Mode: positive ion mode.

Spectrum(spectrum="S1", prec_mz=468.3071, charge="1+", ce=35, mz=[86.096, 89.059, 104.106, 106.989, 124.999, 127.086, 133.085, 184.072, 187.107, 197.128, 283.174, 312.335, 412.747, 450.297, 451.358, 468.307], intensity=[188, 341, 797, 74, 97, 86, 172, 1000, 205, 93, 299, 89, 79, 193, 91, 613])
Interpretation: Assigned ions: 184.072 C5H15NO4P+, 104.106 C5H14NO+, 89.059 C4H9O2+. Lipid: LPC 14:0 (C22H46NO7P, [M+H]+). Branching and the place of the chain on the backbone are not determined. Eluted at 4.8 min.

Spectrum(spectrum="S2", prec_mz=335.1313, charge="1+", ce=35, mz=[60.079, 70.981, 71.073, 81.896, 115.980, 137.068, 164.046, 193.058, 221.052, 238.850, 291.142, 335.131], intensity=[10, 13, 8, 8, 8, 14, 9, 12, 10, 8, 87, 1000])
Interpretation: Fragment formulas: 291.142 C12H20N4NaO3+, 193.058 C7H10N2NaO3+, 137.068 C5H10N2NaO+. Likely formula C13H20N4O5 ([M+Na]+, ion C13H20N4NaO5+). Confidence 0.90. Eluted at 5.9 min.

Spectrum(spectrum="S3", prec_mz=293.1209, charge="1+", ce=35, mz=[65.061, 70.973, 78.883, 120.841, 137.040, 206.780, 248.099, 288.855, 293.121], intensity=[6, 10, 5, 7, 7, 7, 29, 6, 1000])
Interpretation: Likely formula C11H18N4O4 ([M+Na]+, ion C11H18N4NaO4+). This ion alone may not settle the call. Confidence 0.90. Eluted at 4.8 min.

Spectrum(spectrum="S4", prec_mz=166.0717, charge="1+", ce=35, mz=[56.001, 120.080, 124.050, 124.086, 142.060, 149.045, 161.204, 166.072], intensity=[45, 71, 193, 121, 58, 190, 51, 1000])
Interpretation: Fragment formulas: 149.045 C6H5N4O+, 124.050 C5H6N3O+. Likely formula C6H7N5O ([M+H]+, ion C6H8N5O+). Confidence 0.97. Eluted at 5.9 min.
Chance of each structure for C6H7N5O [M+H]+: 7-MeG, Cn1cnc2nc(N)nc(O)c21 (0.43); 9-Methylguanine, Cn1cnc2c(O)nc(N)nc21 (0.11); not listed (0.46)

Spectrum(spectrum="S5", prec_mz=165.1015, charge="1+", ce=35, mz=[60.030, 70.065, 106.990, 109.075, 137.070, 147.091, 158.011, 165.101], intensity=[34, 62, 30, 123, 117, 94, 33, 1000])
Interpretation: Fragments: 137.070 C7H9N2O+, 109.075 C6H9N2+. Likely formula C9H12N2O ([M+H]+, ion C9H13N2O+). Confidence 0.74. Eluted at 6.3 min.

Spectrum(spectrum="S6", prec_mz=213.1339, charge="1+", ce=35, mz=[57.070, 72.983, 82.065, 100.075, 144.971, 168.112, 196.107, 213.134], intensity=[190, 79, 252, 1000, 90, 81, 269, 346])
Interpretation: Likely formula C9H16N4O2 ([M+H]+, ion C9H17N4O2+). Confidence 0.87. Eluted at 6.3 min.

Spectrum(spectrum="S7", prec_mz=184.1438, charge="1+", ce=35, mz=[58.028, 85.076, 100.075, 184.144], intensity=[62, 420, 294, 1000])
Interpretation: Fragments: 100.075 C5H10NO+, 85.076 C4H9N2+. Ion formula C9H18N3O+; adduct and structure open. Confidence 0.99. Eluted at 6.3 min.

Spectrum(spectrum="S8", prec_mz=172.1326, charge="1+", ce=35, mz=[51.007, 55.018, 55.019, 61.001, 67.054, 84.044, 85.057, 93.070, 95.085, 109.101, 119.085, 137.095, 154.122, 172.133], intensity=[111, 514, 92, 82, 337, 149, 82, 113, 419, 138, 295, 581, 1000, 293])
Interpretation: Main product ions: 154.122 C9H16NO+, 137.095 C9H13O+, 55.018 C3H3O+. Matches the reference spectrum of gabapentin. Formula C9H17NO2, ion [M+H]+, structure NCC1(CC(=O)O)CCCCC1. A positional isomer or stereoisomer could give the same spectrum. Eluted at 6.3 min.

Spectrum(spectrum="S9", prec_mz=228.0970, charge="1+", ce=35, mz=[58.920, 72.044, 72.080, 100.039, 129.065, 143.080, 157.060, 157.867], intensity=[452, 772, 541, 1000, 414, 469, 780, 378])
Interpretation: Fragments: 157.060 C6H9N2O3+, 143.080 C6H11N2O2+, 129.065 C5H9N2O2+, 100.039 C4H6NO2+, 72.080 C4H10N+, 72.044 C3H6NO+. Best ion formula, uncertain: C9H14N3O4+. Confidence 0.85. Eluted at 4.9 min.

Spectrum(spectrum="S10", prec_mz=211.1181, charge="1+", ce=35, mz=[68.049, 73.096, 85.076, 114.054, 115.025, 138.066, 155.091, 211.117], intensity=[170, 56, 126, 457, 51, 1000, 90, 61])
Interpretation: Fragments: 138.066 C6H8N3O+, 114.054 C5H8NO2+. Best ion formula, uncertain: C9H15N4O2+. Confidence 0.76. Eluted at 4.8 min.

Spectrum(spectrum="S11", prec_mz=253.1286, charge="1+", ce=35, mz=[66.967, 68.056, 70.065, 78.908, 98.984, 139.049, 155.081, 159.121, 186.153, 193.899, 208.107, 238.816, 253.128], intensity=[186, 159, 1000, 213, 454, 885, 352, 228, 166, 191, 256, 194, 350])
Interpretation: Ion formula C11H17N4O3+; adduct and structure open. This ion alone may not settle the call. Confidence 0.98. Eluted at 5.2 min.

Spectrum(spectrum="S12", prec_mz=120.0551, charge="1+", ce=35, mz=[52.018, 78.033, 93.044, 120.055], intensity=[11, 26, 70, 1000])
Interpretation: Fragment formulas: 93.044 C5H5N2+, 78.033 C5H4N+, 52.018 C3H2N+. Likely formula C6H5N3 ([M+H]+, ion C6H6N3+). Confidence 0.97. Eluted at 6.0 min.
Chance of each structure for C6H5N3 [M+H]+: 1H-imidazo[4,5-b]pyridine, c1cnc2nc[nH]c2c1 (0.10); not listed (0.90)

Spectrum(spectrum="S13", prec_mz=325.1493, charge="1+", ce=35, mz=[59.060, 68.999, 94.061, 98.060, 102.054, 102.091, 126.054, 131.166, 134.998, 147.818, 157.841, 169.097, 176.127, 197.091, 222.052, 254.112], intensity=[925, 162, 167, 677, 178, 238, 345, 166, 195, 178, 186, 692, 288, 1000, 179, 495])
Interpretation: Fragment formulas: 254.112 C11H16N3O4+, 197.091 C9H13N2O3+, 169.097 C8H13N2O2+, 126.054 C6H8NO2+, 98.060 C5H8NO+, 59.060 C2H7N2+. Ion formula C14H21N4O5+; adduct and structure open. Confidence 0.93. Eluted at 5.1 min.

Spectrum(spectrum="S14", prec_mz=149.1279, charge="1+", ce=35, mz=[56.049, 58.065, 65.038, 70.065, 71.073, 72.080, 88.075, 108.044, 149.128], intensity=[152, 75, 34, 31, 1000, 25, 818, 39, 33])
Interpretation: Main product ions: 88.075 C4H10NO+, 58.065 C3H8N+, 56.049 C3H6N+. Ion formula C6H17N2O2+; adduct and structure open. Confidence 0.99. Eluted at 6.2 min.

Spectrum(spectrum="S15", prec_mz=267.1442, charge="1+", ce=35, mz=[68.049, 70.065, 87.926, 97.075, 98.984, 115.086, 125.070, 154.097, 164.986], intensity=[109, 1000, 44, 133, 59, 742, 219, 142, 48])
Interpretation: Fragments: 125.070 C6H9N2O+, 115.086 C5H11N2O+, 70.065 C4H8N+. Likely formula C12H18N4O3 ([M+H]+, ion C12H19N4O3+). Confidence 0.89. Eluted at 5.2 min.

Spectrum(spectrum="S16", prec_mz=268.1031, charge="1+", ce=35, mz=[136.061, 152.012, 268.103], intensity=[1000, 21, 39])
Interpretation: Ion formula C10H14N5O4+; adduct and structure open. Confidence 0.94. Eluted at 5.5 min.
Chance of each structure for C10H13N5O4 [M+H]+: 2-(hydroxymethyl)-5-(2-imino-1H-purin-9-yl)oxolane-3,4-diol, N=c1nc2c(c[nH]1)ncn2C1OC(CO)C(O)C1O (0.26); Adenosine, Nc1ncnc2c1ncn2C1OC(CO)C(O)C1O (0.09); 2-(6-aminopurin-9-yl)-5-methoxyoxolane-3,4-diol, COC1OC(n2cnc3c(N)ncnc32)C(O)C1O (0.09); Nc1nncc2c1ncn2C1OC(CO)C(O)C1O (0.05); 2-(hydroxymethyl)-5-(6-imino-7H-purin-1-yl)oxolane-3,4-diol, N=c1c2[nH]cnc2ncn1C1OC(CO)C(O)C1O (0.03); not listed (0.48)

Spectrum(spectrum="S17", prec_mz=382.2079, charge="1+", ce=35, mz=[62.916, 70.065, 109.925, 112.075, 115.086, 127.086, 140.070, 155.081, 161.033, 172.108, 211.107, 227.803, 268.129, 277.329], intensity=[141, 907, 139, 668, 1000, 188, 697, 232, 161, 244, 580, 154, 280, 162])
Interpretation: Fragments: 115.086 C5H11N2O+, 70.065 C4H8N+. Likely formula C17H27N5O5 ([M+H]+, ion C17H28N5O5+). Likely class: Polypeptides. Confidence 0.95. Eluted at 5.7 min.
Chance of each structure for C17H27N5O5 [M+H]+: CC(=O)N1CCCC1C(=O)NC(C)C(=O)NCC(=O)N1CCCC1C(N)=O (in silico) (0.19); not listed (0.81)

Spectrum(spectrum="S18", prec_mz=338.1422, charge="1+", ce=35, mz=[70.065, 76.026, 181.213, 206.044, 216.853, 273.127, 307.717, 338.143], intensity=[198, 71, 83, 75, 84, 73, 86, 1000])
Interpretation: Ion formula C12H21N5NaO5+; adduct and structure open. This ion alone may not settle the call. Confidence 0.91. Eluted at 5.5 min.

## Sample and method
Organism or sample type: Homo sapiens
Acquired on: Obitrap ID-X Tribrid
Decomposition stage: Fresh
Clinical group: deceased body donor
Time: 2-10 days (fresh, pre-placement)
Method: HILIC, positive ESI, metabolomics
Material: tibial bone
Study: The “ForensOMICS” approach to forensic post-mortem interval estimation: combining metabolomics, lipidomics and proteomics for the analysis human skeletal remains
